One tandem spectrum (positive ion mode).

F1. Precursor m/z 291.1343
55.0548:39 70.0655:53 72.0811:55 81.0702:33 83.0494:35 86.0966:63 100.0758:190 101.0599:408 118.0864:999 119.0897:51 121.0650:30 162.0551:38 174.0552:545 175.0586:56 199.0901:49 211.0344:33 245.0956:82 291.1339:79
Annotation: C15H19N2O4+; most likely C15H18N2O4 as [M+H]+. No structure assigned. tR 2.0 min.
Annotated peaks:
  291.1339 precursor
  174.0552 C10H8NO2+
  118.0864 C5H12NO2+
  101.0599 C5H9O2+
  100.0758 C5H10NO+
  86.0966 C5H12N+
  72.0811 C4H10N+
  70.0655 C4H8N+

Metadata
Source: Mus musculus
Acquired on: Q Exactive
Preparation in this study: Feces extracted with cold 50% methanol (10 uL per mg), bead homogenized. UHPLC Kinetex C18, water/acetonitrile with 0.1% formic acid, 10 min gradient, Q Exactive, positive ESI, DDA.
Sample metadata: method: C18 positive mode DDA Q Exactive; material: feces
Data set: Maternal Infant Mouse Antibiotics
Keywords: antibiotics, milk
MassIVE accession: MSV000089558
